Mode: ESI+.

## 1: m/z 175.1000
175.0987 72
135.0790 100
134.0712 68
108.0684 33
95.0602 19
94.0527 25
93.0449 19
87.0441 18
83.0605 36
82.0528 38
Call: Ion formula C9H11N4+; adduct and structure open. tR 0.2 min.
Peak assignments: 83.0605: C4H7N2+ loss of C5H4N2; 93.0449: C5H5N2+ loss of C4H6N2; 94.0527: C5H6N2+•; 95.0602: C5H7N2+ loss of C4H4N2; 108.0684: C6H8N2+•; 134.0712: C7H8N3+ loss of C2H3N; 135.0790: C7H9N3+•; 175.0987: precursor

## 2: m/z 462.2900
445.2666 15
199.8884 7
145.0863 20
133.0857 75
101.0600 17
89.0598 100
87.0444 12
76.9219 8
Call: Likely formula C19H40O11 ([M+NH4]+, ion C19H44NO11+). Class: Glycerolipids. tR 2.0 min.
Ranked candidates for C19H40O11 [M+NH4]+: OCCOCCOCCOCCOCC(O)COCCOCCOCCOCCO (in silico): 0.06; OCCOCCOCCOCCOCCOCC(O)COCCOCCOCCO (in silico): 0.05; other: 0.89
Peak assignments: 87.0444: C4H7O2+; 89.0598: C4H9O2+; 101.0600: C5H9O2+; 133.0857: C6H13O3+; 145.0863: C7H13O3+; 445.2666: C19H41O11+ loss of NH3

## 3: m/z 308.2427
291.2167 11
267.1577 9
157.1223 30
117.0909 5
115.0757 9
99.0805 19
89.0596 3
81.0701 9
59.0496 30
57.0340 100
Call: Likely formula C15H30O5 ([M+NH4]+, ion C15H34NO5+). tR 3.7 min.
Ranked candidates for C15H30O5 [M+NH4]+: C=CCOCC(C)OCC(C)OCC(C)OCC(C)O: 0.44; 2-[2-[2-(2-prop-2-enoxypropoxy)propoxy]propoxy]propan-1-ol, C=CCOC(C)COC(C)COC(C)COC(C)CO: 0.09; CC1COC(C)COC(C)COC(C)COC(C)CO1 (in silico): 0.03; other: 0.44
Peak assignments: 57.0340: C3H5O+; 59.0496: C3H7O+; 81.0701: C6H9+; 99.0805: C6H11O+; 115.0757: C6H11O2+; 117.0909: C6H13O2+; 157.1223: C9H17O2+; 291.2167: C15H31O5+ loss of NH3

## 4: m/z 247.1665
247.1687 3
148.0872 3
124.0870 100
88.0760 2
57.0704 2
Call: Ion formula C12H19N6+; adduct and structure open. tR 3.8 min.
Peak assignments: 124.0870: C6H10N3+; 247.1687: precursor

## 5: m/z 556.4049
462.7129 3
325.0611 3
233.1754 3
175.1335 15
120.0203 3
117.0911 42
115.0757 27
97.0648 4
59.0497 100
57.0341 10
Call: Likely formula C27H54O10 ([M+NH4]+, ion C27H58NO10+). Class: Organooxygen compounds. tR 4.3 min.
Ranked candidates for C27H54O10 [M+NH4]+: CC(O)COC(C)COC(C)COC(C)COC(C)COC(C)COC(C)COC(C)COCC1CO1 (in silico): 0.11; CC(CO)OCC(C)OCC(C)OCC(C)OCC(C)OCC(C)OCC(C)OCC(C)OCC1CO1 (in silico): 0.03; other: 0.86
Peak assignments: 57.0341: C3H5O+; 59.0497: C3H7O+; 97.0648: C6H9O+; 115.0757: C6H11O2+; 117.0911: C6H13O2+; 175.1335: C9H19O3+

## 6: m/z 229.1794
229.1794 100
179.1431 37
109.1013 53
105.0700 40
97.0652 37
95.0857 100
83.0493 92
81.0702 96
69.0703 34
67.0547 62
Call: Level 3: related to FA 18:2;O, with -C5H8 (-68.0626 Da). So [M+H]+ of C13H24O3. Treat the relationship as a lead only. tR 4.3 min.
Peak assignments: 67.0547: C5H7+; 69.0703: C5H9+; 81.0702: C6H9+; 83.0493: C5H7O+; 95.0857: C7H11+; 97.0652: C6H9O+; 105.0700: C8H9+; 109.1013: C8H13+; 229.1794: precursor

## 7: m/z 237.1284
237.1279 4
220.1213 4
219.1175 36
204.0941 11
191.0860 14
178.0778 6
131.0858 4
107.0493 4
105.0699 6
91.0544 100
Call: Ion formula C17H17O+; adduct and structure open. tR 4.5 min.
Peak assignments: 91.0544: C7H7+; 105.0699: C8H9+; 131.0858: C10H11+; 191.0860: C15H11+ loss of C2H6O; 204.0941: C16H12+•; 219.1175: C17H15+ loss of H2O; 237.1279: precursor

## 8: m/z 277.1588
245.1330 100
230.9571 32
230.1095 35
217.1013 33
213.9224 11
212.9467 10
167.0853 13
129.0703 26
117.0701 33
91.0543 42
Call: Tentative composition C20H21O+. Another ion of the same compound would help confirm this. tR 4.7 min.
Peak assignments: 91.0543: C7H7+; 117.0701: C9H9+; 129.0703: C10H9+; 167.0853: C13H11+; 217.1013: C17H13+ loss of C3H8O; 230.1095: C18H14+•; 245.1330: C19H17+ loss of CH4O

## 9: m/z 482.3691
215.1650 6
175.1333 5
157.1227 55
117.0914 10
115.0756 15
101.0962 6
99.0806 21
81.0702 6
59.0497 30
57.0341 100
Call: Likely formula C24H48O8 ([M+NH4]+, ion C24H52NO8+). Class: Organooxygen compounds. tR 4.8 min.
Ranked candidates for C24H48O8 [M+NH4]+: C=CCOCC(C)OCC(C)OCC(C)OCC(C)OCC(C)OCC(C)OCC(C)O (in silico): 0.22; other: 0.78
Peak assignments: 57.0341: C3H5O+; 59.0497: C3H7O+; 81.0702: C6H9+; 99.0806: C6H11O+; 101.0962: C6H13O+; 115.0756: C6H11O2+; 117.0914: C6H13O2+; 157.1227: C9H17O2+; 175.1333: C9H19O3+; 215.1650: C12H23O3+

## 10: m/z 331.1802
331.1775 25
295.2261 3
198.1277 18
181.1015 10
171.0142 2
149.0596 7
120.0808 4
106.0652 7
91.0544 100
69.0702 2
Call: Likely formula C22H22N2O ([M+H]+, ion C22H23N2O+). tR 5.1 min.
Peak assignments: 91.0544: C7H7+; 106.0652: C7H8N+; 120.0808: C8H10N+; 181.1015: C14H13+; 198.1277: C14H16N+; 331.1775: precursor

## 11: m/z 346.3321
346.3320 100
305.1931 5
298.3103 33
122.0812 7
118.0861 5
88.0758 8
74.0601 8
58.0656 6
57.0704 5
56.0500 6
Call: Ion formula C20H44NO3+; adduct and structure open. Class: Organonitrogen compounds. tR 5.3 min.
Peak assignments: 56.0500: C3H6N+; 57.0704: C4H9+; 58.0656: C3H8N+; 74.0601: C3H8NO+; 88.0758: C4H10NO+; 118.0861: C5H12NO2+; 122.0812: C4H12NO3+; 298.3103: C19H40NO+ loss of CH4O2; 346.3320: precursor

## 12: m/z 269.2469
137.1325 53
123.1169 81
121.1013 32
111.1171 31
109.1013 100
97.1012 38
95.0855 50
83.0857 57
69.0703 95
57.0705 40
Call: Likely formula C17H32O2 ([M+H]+, ion C17H33O2+). tR 5.3 min.
Ranked candidates for C17H32O2 [M+H]+: CC(O)CC1C(C)(O)CCC2C(C)(C)CCCC21C: 0.16; other: 0.84
Peak assignments: 57.0705: C4H9+; 69.0703: C5H9+; 83.0857: C6H11+; 95.0855: C7H11+; 97.1012: C7H13+; 109.1013: C8H13+; 111.1171: C8H15+; 121.1013: C9H13+; 123.1169: C9H15+; 137.1325: C10H17+

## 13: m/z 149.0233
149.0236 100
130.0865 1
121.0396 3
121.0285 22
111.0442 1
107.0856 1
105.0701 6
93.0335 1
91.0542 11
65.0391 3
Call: Ion formula C8H5O3+; adduct and structure open. tR 5.4 min.
Peak assignments: 65.0391: C5H5+ loss of C3O3; 93.0335: C6H5O+ loss of C2O2; 121.0285: C7H5O2+ loss of CO; 149.0236: precursor

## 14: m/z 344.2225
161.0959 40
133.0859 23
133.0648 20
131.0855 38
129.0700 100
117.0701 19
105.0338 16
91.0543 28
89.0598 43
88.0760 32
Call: Ion formula C21H30NO3+; adduct and structure open. tR 5.4 min.
Peak assignments: 91.0543: C7H7+; 105.0338: C7H5O+; 117.0701: C9H9+; 129.0700: C10H9+; 131.0855: C10H11+; 133.0648: C9H9O+; 161.0959: C11H13O+

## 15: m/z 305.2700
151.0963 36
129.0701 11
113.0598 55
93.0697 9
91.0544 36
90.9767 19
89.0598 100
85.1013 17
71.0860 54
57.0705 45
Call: Likely formula C17H36O4 ([M+H]+, ion C17H37O4+). Class: Organooxygen compounds. tR 5.4 min.
Ranked candidates for C17H36O4 [M+H]+: 2-[2-(2-undecoxyethoxy)ethoxy]ethanol, CCCCCCCCCCCOCCOCCOCCO: 0.44; 2-[2-[2-(8-methyldecoxy)ethoxy]ethoxy]ethanol, CCC(C)CCCCCCCOCCOCCOCCO: 0.05; other: 0.51
Peak assignments: 57.0705: C4H9+; 71.0860: C5H11+; 85.1013: C6H13+; 91.0544: C7H7+; 93.0697: C7H9+; 113.0598: C6H9O2+; 151.0963: C6H15O4+

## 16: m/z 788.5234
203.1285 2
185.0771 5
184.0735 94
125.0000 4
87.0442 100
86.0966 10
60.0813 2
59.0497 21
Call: The ion is best explained as C45H75NO8P+. tR 5.5 min.
Peak assignments: 59.0497: C3H7O+; 86.0966: C5H12N+; 87.0442: C4H7O2+; 125.0000: C2H6O4P+; 184.0735: C5H15NO4P+

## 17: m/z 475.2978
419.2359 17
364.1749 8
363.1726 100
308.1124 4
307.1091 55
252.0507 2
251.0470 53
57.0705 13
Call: Likely formula C28H43O4P ([M+H]+, ion C28H44O4P+). Class: Organic phosphoric acids and derivatives. tR 5.8 min.
Ranked candidates for C28H43O4P [M+H]+: bis(2,4-ditert-butylphenyl) hydrogen phosphate, CC(C)(C)c1ccc(OP(=O)(O)Oc2ccc(C(C)(C)C)cc2C(C)(C)C)c(C(C)(C)C)c1: 0.30; bis(2,6-ditert-butylphenyl) hydrogen phosphate, CC(C)(C)c1cccc(C(C)(C)C)c1OP(=O)(O)Oc1c(C(C)(C)C)cccc1C(C)(C)C: 0.07; CC(C)(C)CC(C)(C)c1ccc(OP(=O)(O)Oc2ccc(C(C)(C)CC(C)(C)C)cc2)cc1: 0.04; bis(3,5-ditert-butylphenyl) hydrogen phosphate, CC(C)(C)c1cc(OP(=O)(O)Oc2cc(C(C)(C)C)cc(C(C)(C)C)c2)cc(C(C)(C)C)c1: 0.03; other: 0.56
Peak assignments: 57.0705: C4H9+; 251.0470: C12H12O4P+; 307.1091: C16H20O4P+; 363.1726: C20H28O4P+; 419.2359: C24H36O4P+ loss of C4H8

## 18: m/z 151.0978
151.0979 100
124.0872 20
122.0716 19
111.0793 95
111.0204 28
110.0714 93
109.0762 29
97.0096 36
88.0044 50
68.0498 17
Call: Ion formula C7H11N4+; adduct and structure open. tR 5.9 min.
Peak assignments: 68.0498: C4H6N+ loss of C3H5N3; 109.0762: C6H9N2+ loss of CH2N2; 110.0714: C5H8N3+ loss of C2H3N; 122.0716: C6H8N3+ loss of CH3N; 124.0872: C6H10N3+ loss of HCN; 151.0979: precursor

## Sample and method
Mass spectrometer: Q Exactive
Run type: blank
Method: C18 positive ESI, Q Exactive
Title: Amerindians UrbanizationGradient
